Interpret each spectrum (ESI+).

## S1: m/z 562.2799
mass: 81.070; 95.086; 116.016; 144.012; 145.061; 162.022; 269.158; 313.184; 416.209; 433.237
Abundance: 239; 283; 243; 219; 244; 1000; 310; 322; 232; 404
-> Ion C25H44N3O9S+, likely [M+H]+ of C25H43N3O9S; structure open. tR 3.3 min.
Fragment ions: m/z 81.070 C6H9+; m/z 95.086 C7H11+; m/z 116.016 C4H6NOS+; m/z 144.012 C5H6NO2S+; m/z 145.061 C5H9N2O3+; m/z 162.022 C5H8NO3S+; m/z 269.158 C15H25O2S+; m/z 313.184 C17H29O3S+; m/z 416.209 C20H34NO6S+ loss of C5H10N2O3; m/z 433.237 C20H37N2O6S+ loss of C5H7NO3

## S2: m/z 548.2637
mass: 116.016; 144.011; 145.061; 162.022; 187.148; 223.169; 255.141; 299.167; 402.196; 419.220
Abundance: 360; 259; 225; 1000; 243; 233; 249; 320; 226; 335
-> Ion C24H42N3O9S+, likely [M+H]+ of C24H41N3O9S; structure open. tR 3.1 min.
Fragment ions: m/z 116.016 C4H6NOS+; m/z 144.011 C5H6NO2S+; m/z 145.061 C5H9N2O3+; m/z 162.022 C5H8NO3S+; m/z 187.148 C14H19+; m/z 223.169 C14H23O2+; m/z 255.141 C14H23O2S+; m/z 299.167 C16H27O3S+; m/z 402.196 C19H32NO6S+ loss of C5H10N2O3; m/z 419.220 C19H35N2O6S+ loss of C5H7NO3

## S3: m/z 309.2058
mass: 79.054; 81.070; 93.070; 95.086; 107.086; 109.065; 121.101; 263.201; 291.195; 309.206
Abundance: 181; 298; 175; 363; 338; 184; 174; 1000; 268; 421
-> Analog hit: FA 18:2;O3 | [M+H-2H2O]+ | delta +15.9949 | +O. Ion formula C18H29O4+. The link is tentative. tR 3.0 min.
Fragment ions: m/z 79.054 C6H7+; m/z 81.070 C6H9+; m/z 93.070 C7H9+; m/z 95.086 C7H11+; m/z 107.086 C8H11+; m/z 109.065 C7H9O+; m/z 121.101 C9H13+ loss of C9H16O4; m/z 263.201 C17H27O2+ loss of CH2O2; m/z 291.195 C18H27O3+ loss of H2O; m/z 309.206 C18H29O4+ (precursor)

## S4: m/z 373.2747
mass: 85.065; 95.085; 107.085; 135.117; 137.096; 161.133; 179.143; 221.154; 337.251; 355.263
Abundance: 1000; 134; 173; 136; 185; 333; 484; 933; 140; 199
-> The ion is C24H37O3+. tR 3.2 min.
Fragment ions: m/z 85.065 C5H9O+; m/z 95.085 C7H11+; m/z 107.085 C8H11+; m/z 135.117 C10H15+; m/z 137.096 C9H13O+; m/z 161.133 C12H17+; m/z 179.143 C12H19O+ loss of C12H18O2; m/z 221.154 C14H21O2+ loss of C10H16O; m/z 337.251 C24H33O+ loss of 2 H2O; m/z 355.263 C24H35O2+ loss of H2O

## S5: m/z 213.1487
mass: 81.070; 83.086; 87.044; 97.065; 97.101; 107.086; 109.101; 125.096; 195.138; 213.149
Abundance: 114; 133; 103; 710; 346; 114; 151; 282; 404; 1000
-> The ion is C12H21O3+. tR 2.9 min.
Fragment ions: m/z 81.070 C6H9+ loss of C6H12O3; m/z 83.086 C6H11+ loss of C6H10O3; m/z 87.044 C4H7O2+ loss of C8H14O; m/z 97.065 C6H9O+ loss of C6H12O2; m/z 97.101 C7H13+ loss of C5H8O3; m/z 107.086 C8H11+ loss of C4H10O3; m/z 109.101 C8H13+ loss of C4H8O3; m/z 125.096 C8H13O+ loss of C4H8O2; m/z 195.138 C12H19O2+ loss of H2O; m/z 213.149 C12H21O3+ (precursor)

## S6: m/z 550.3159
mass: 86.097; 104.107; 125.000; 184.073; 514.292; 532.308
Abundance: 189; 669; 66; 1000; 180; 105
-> The ion is C26H49NO9P+. Class: Glycerophospholipids. tR 3.3 min.
Fragment ions: m/z 86.097 C5H12N+; m/z 104.107 C5H14NO+; m/z 125.000 C2H6O4P+; m/z 184.073 C5H15NO4P+; m/z 514.292 C26H45NO7P+ loss of 2 H2O

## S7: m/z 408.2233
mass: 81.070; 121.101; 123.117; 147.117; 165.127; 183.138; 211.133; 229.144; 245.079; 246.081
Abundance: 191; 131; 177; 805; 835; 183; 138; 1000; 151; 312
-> The ion is C18H34NO9+. tR 3.2 min.
Fragment ions: m/z 81.070 C6H9+; m/z 121.101 C9H13+; m/z 123.117 C9H15+; m/z 147.117 C11H15+; m/z 165.127 C11H17O+; m/z 183.138 C11H19O2+; m/z 211.133 C12H19O3+ loss of C6H15NO6; m/z 229.144 C12H21O4+ loss of C6H13NO5; m/z 246.081 C6H16NO9+ loss of C12H18

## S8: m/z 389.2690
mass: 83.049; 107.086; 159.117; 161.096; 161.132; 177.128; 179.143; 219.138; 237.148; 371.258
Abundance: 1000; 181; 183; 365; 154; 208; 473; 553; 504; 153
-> The ion is C24H37O4+. tR 3.0 min.
Fragment ions: m/z 83.049 C5H7O+; m/z 107.086 C8H11+; m/z 159.117 C12H15+; m/z 161.096 C11H13O+; m/z 161.132 C12H17+; m/z 177.128 C12H17O+; m/z 179.143 C12H19O+; m/z 219.138 C14H19O2+ loss of C10H18O2; m/z 237.148 C14H21O3+ loss of C10H16O; m/z 371.258 C24H35O3+ loss of H2O

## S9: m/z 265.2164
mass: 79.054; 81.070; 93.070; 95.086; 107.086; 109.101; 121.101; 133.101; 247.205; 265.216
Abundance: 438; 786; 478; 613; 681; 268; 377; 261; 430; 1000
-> The ion is C17H29O2+. tR 3.3 min.
Fragment ions: m/z 79.054 C6H7+ loss of C11H22O2; m/z 81.070 C6H9+ loss of C11H20O2; m/z 93.070 C7H9+ loss of C10H20O2; m/z 95.086 C7H11+ loss of C10H18O2; m/z 107.086 C8H11+ loss of C9H18O2; m/z 109.101 C8H13+ loss of C9H16O2; m/z 121.101 C9H13+ loss of C8H16O2; m/z 133.101 C10H13+ loss of C7H16O2; m/z 247.205 C17H27O+ loss of H2O; m/z 265.216 C17H29O2+ (precursor)

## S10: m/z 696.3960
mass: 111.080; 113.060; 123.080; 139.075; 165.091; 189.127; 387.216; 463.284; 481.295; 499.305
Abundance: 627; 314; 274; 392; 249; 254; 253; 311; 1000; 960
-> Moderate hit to arvenin III, C1(O)CC2(C)C3CC=C4C(CC(OC5OC(CO)C(O)C(O)C5O)C(=O)C4(C)C)C3(C)C(=O)CC2(C)C1C(C)(O)C(=O)C=CC(C)(C)O; C36H54O12 as [M+NH4]+. The formula is firmer than the structure. tR 3.2 min.
Fragment ions: m/z 111.080 C7H11O+; m/z 113.060 C6H9O2+; m/z 123.080 C8H11O+; m/z 139.075 C8H11O2+; m/z 189.127 C13H17O+; m/z 387.216 C23H31O5+; m/z 499.305 C30H43O6+ loss of C6H15NO6

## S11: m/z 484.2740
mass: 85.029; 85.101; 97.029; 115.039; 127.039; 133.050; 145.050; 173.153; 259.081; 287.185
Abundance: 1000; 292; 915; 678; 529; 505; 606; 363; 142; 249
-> Ion C21H42NO11+, likely [M+NH4]+ of C21H38O11; structure open. tR 3.3 min.
Fragment ions: m/z 85.029 C4H5O2+; m/z 85.101 C6H13+; m/z 97.029 C5H5O2+; m/z 115.039 C5H7O3+; m/z 127.039 C6H7O3+; m/z 133.050 C5H9O4+; m/z 145.050 C6H9O4+; m/z 173.153 C10H21O2+; m/z 259.081 C11H15O7+; m/z 287.185 C15H27O5+ loss of C6H15NO6

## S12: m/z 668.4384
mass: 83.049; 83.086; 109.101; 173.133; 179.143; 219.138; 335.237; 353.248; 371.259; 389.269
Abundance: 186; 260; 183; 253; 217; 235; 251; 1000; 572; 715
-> Ion C36H62NO10+, likely [M+NH4]+ of C36H58O10; structure open. Class: Steroids and steroid derivatives. tR 3.0 min.
Fragment ions: m/z 83.049 C5H7O+; m/z 83.086 C6H11+; m/z 109.101 C8H13+; m/z 173.133 C13H17+; m/z 179.143 C12H19O+; m/z 219.138 C14H19O2+; m/z 335.237 C24H31O+; m/z 353.248 C24H33O2+; m/z 371.259 C24H35O3+; m/z 389.269 C24H37O4+

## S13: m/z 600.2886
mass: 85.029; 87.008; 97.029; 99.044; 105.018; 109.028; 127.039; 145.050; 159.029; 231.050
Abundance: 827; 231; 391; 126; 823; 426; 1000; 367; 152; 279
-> Ion C25H46NO15+, likely [M+NH4]+ of C25H42O15; structure open. tR 3.3 min.
Fragment ions: m/z 85.029 C4H5O2+; m/z 87.008 C3H3O3+; m/z 97.029 C5H5O2+; m/z 99.044 C5H7O2+; m/z 105.018 C3H5O4+; m/z 109.028 C6H5O2+; m/z 127.039 C6H7O3+; m/z 145.050 C6H9O4+; m/z 159.029 C6H7O5+; m/z 231.050 C9H11O7+

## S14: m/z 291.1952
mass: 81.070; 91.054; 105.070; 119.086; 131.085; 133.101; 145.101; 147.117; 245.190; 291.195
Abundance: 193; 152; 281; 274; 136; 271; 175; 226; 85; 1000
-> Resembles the [M+H-H2O]+ spectrum of FA 18:4;O (m/z 275.2006); the precursor differs by +O. That gives C18H27O3+. Treat the relationship as a lead only. tR 3.1 min.
Fragment ions: m/z 81.070 C6H9+; m/z 91.054 C7H7+; m/z 105.070 C8H9+ loss of C10H18O3; m/z 119.086 C9H11+ loss of C9H16O3; m/z 131.085 C10H11+ loss of C8H16O3; m/z 133.101 C10H13+ loss of C8H14O3; m/z 145.101 C11H13+ loss of C7H14O3; m/z 147.117 C11H15+ loss of C7H12O3; m/z 245.190 C17H25O+ loss of CH2O2; m/z 291.195 C18H27O3+ (precursor)

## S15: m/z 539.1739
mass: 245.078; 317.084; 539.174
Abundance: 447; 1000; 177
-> Ion C23H32NaO13+, likely [M+Na]+ of C23H32O13; structure open. tR 3.0 min.
Fragment ions: m/z 245.078 C12H14NaO4+; m/z 317.084 C11H18NaO9+; m/z 539.174 C23H32NaO13+ (precursor)

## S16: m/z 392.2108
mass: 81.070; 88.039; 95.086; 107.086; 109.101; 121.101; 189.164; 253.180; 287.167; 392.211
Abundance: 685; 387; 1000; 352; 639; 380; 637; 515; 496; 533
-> Ion C18H34NO6S+, likely [M+H]+ of C18H33NO6S; structure open. tR 2.9 min.
Fragment ions: m/z 81.070 C6H9+; m/z 88.039 C3H6NO2+; m/z 95.086 C7H11+; m/z 107.086 C8H11+; m/z 109.101 C8H13+; m/z 121.101 C9H13+; m/z 189.164 C14H21+; m/z 253.180 C15H25O3+ loss of C3H9NO3S; m/z 287.167 C15H27O3S+ loss of C3H7NO3; m/z 392.211 C18H34NO6S+ (precursor)

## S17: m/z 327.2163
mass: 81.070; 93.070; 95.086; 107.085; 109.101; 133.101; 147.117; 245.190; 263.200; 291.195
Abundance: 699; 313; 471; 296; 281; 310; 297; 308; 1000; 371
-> Ion C18H31O5+, likely [M+H]+ of C18H30O5; structure open. tR 3.1 min.
Fragment ions: m/z 81.070 C6H9+; m/z 93.070 C7H9+; m/z 95.086 C7H11+; m/z 107.085 C8H11+; m/z 109.101 C8H13+; m/z 133.101 C10H13+ loss of C8H18O5; m/z 147.117 C11H15+ loss of C7H16O5; m/z 245.190 C17H25O+ loss of CH6O4; m/z 263.200 C17H27O2+ loss of CH2O2 + H2O; m/z 291.195 C18H27O3+ loss of 2 H2O

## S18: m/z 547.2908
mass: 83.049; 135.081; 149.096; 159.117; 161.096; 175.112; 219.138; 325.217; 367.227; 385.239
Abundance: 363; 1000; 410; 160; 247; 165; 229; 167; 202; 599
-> The ion is C30H43O9+. Class: Steroids and steroid derivatives. tR 2.9 min.
Fragment ions: m/z 83.049 C5H7O+; m/z 135.081 C9H11O+; m/z 149.096 C10H13O+; m/z 159.117 C12H15+; m/z 161.096 C11H13O+; m/z 175.112 C12H15O+; m/z 219.138 C14H19O2+; m/z 325.217 C22H29O2+; m/z 367.227 C24H31O3+ loss of C6H12O6; m/z 385.239 C24H33O4+ loss of C6H10O5

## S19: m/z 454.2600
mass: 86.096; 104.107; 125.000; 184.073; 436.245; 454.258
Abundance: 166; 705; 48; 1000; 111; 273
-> Ion C20H41NO8P+, likely [M+H]+ of C20H40NO8P; structure open. tR 3.0 min.
Fragment ions: m/z 86.096 C5H12N+; m/z 104.107 C5H14NO+; m/z 125.000 C2H6O4P+; m/z 184.073 C5H15NO4P+; m/z 436.245 C20H39NO7P+ loss of H2O; m/z 454.258 C20H41NO8P+ (precursor)

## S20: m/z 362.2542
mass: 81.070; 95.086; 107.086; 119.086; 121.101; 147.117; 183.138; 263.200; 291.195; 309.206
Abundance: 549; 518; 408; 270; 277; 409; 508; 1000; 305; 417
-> Ion C18H36NO6+, likely [M+NH4]+ of C18H32O6; structure open. tR 3.0 min.
Fragment ions: m/z 81.070 C6H9+; m/z 95.086 C7H11+; m/z 107.086 C8H11+; m/z 119.086 C9H11+; m/z 121.101 C9H13+; m/z 147.117 C11H15+; m/z 183.138 C11H19O2+ loss of C7H17NO4; m/z 263.200 C17H27O2+ loss of CH9NO4; m/z 291.195 C18H27O3+ loss of H9NO3; m/z 309.206 C18H29O4+ loss of 2 H2O + NH3

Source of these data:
Species: Cucumis melo
MS platform: Q Exactive
Study design: Melon seeds were treated with Bacillus subtilis NCIB 3610 wild type or mutants in extracellular matrix components, and metabolites of 5-day radicles were profiled. The study asks how matrix components change the metabolism of the plant root, compared with untreated seeds.
Treatment: Bacillus subtilis NCIB 3610 wild type
Root section: mitad
Extract: methanol
Time: 5 days after seed treatment
Material: radicle section (root)
Data set: Roots metabolome analysis bacteria
Repository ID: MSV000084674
